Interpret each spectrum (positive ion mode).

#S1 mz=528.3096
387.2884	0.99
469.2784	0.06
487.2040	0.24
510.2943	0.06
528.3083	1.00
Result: LPE 22:5, C27H46NO7P, [M+H]+; lysophosphatidylethanolamine by its class-specific fragments. tR 100 s.
Annotated peaks: 387.2884: C25H39O3+; 528.3083: C27H47NO7P+ (precursor)

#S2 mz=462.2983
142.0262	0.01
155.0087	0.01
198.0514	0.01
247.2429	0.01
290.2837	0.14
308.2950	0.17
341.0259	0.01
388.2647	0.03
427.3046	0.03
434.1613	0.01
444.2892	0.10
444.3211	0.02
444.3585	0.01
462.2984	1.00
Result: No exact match. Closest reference: LPE O-18:2 ([M+H]+ 464.3136), shifted by -2.0157 (-H2). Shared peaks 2, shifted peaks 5. Likely C23H44NO6P, observed as [M+H]+. The link is tentative. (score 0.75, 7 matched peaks). tR 106 s.
Annotated peaks: 142.0262: C2H9NO4P+; 308.2950: C20H38NO+; 462.2984: C23H45NO6P+ (precursor)

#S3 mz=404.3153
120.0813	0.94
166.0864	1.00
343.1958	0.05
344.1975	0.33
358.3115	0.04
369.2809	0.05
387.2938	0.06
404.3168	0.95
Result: Phe-C16:0, C25H41NO3, [M+H]+, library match (level 2). SMILES CCCCCCCCCCCCCCCC(=O)NC(Cc1ccccc1)C(=O)O Ambiguous: FA 16:0 amide of phenylalanine fits too. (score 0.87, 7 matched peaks). tR 107 s.
Annotated peaks: 120.0813: C8H10N+; 166.0864: C9H12NO2+; 404.3168: C25H42NO3+ (precursor)

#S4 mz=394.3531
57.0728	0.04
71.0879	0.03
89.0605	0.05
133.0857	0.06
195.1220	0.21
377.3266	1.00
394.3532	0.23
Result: C21H48NO5+; most likely C21H44O5 as [M+NH4]+. No structure assigned. Likely class: Organooxygen compounds. Estimated probability 0.92. tR 110 s.
Possible structures for C21H44O5 [M+NH4]+ (probability): 26% 2-[2-[2-(2-tridecoxyethoxy)ethoxy]ethoxy]ethanol, CCCCCCCCCCCCCOCCOCCOCCOCCO; 3% 2-[2-[2-[2-(11-methyldodecoxy)ethoxy]ethoxy]ethoxy]ethanol, CC(C)CCCCCCCCCCOCCOCCOCCOCCO; 71% not listed
Annotated peaks: 195.1220: C8H19O5+; 377.3266: C21H45O5+ (NH3 lost); 394.3532: C21H48NO5+ (precursor)

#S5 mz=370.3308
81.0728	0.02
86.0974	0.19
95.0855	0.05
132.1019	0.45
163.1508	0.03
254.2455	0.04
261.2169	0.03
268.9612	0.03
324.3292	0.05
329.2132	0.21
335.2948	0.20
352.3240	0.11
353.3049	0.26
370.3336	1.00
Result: C22H44NO3+; most likely C22H43NO3 as [M+H]+. No structure assigned. Estimated probability 0.96. tR 112 s.
Possible structures for C22H43NO3 [M+H]+ (probability): 25% Leu-C16:0, CCCCCCCCCCCCCCCC(=O)NC(CC(C)C)C(=O)O; 6% N-Palmitoyl isoleucine, CCCCCCCCCCCCCCCC(=O)NC(C(=O)O)C(C)CC; 69% not listed
Annotated peaks: 86.0974: C5H12N+; 95.0855: C7H11+; 132.1019: C6H14NO2+; 335.2948: C22H39O2+ (H2O + NH3 lost); 353.3049: C22H41O3+ (NH3 lost); 370.3336: C22H44NO3+ (precursor)

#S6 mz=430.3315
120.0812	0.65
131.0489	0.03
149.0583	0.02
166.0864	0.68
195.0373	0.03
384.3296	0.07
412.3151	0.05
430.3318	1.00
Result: C27H44NO3+; most likely C27H43NO3 as [M+H]+. No structure assigned. Estimated probability 0.95. tR 116 s.
Annotated peaks: 120.0812: C8H10N+; 131.0489: C9H7O+; 166.0864: C9H12NO2+; 430.3318: C27H44NO3+ (precursor)

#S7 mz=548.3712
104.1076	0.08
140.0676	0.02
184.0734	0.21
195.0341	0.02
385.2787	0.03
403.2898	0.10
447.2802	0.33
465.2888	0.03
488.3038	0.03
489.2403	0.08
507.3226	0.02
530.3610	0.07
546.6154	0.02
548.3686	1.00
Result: Level 3: LPC 20:2 | C28H54NO7P | [M+H]+. Double-bond position and branching are not determined. tR 121 s.
Annotated peaks: 104.1076: C5H14NO+; 184.0734: C5H15NO4P+; 530.3610: C28H53NO6P+ (H2O lost); 548.3686: C28H55NO7P+ (precursor)

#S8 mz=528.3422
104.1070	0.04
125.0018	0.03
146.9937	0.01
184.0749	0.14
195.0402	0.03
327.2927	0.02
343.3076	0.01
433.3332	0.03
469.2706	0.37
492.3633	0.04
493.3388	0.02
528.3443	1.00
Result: The ion is C26H52NNaO6P+. Estimated probability 0.95. tR 123 s.
Annotated peaks: 104.1070: C5H14NO+; 184.0749: C12H10NO+; 195.0402: C4H13NaO5P+; 469.2706: C23H43NaO6P+ (C3H9N lost); 528.3443: C26H52NNaO6P+ (precursor)

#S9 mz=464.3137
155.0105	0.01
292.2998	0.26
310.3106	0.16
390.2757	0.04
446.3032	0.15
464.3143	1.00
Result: Lipid LPE O-18:2 (C23H46NO6P, [M+H]+); chains and positions are not fixed. Estimated probability 0.95. tR 134 s.
Annotated peaks: 155.0105: C3H8O5P+; 292.2998: C20H38N+; 310.3106: C20H40NO+; 390.2757: C20H41NO4P+ (C3H6O2 lost); 446.3032: C23H45NO5P+ (H2O lost); 464.3143: C23H47NO6P+ (precursor)

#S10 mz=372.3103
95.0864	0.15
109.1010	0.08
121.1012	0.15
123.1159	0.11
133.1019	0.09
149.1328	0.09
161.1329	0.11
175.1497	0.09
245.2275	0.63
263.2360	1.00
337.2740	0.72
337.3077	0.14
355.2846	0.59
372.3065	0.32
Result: The ion is C21H42NO4+. Likely class: Fatty Acyls. Estimated probability 1.00. tR 135 s.
Annotated peaks: 95.0864: C7H11+; 109.1010: C8H13+; 121.1012: C9H13+; 133.1019: C10H13+; 149.1328: C11H17+; 161.1329: C12H17+; 245.2275: C18H29+; 263.2360: C18H31O+; 337.2740: C21H37O3+ (H2O + NH3 lost); 355.2846: C21H39O4+ (NH3 lost)

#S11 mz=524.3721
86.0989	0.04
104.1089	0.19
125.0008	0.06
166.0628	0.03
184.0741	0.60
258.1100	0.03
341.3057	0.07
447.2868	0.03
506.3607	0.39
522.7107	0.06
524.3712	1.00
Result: Lipid LPC 18:0 (C26H54NO7P, [M+H]+), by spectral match. Compound class: lysophosphatidylcholine. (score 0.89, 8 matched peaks). tR 143 s.
Annotated peaks: 125.0008: C2H6O4P+; 166.0628: C5H13NO3P+; 184.0741: C5H15NO4P+; 258.1100: C8H21NO6P+; 341.3057: C21H41O3+; 447.2868: C23H44O6P+ (C3H11NO lost); 506.3607: C26H53NO6P+ (H2O lost); 524.3712: C26H55NO7P+ (precursor)

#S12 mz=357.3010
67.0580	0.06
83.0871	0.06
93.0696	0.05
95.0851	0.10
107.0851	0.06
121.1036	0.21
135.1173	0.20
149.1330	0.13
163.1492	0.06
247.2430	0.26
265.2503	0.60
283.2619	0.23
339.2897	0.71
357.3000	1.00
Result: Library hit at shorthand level: MG 18:1 | C21H40O4 | [M+H]+. Compound class: monoacylglycerol. tR 168 s.
Annotated peaks: 93.0696: C7H9+; 95.0851: C7H11+; 107.0851: C8H11+; 135.1173: C10H15+; 149.1330: C11H17+; 163.1492: C12H19+; 247.2430: C18H31+; 283.2619: C18H35O2+ (C3H6O2 lost); 339.2897: C21H39O3+ (H2O lost); 357.3000: C21H41O4+ (precursor)

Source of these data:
Species: Rattus norvegicus
Sample: material: mammary gland fat pad; method: QTOF positive mode
Data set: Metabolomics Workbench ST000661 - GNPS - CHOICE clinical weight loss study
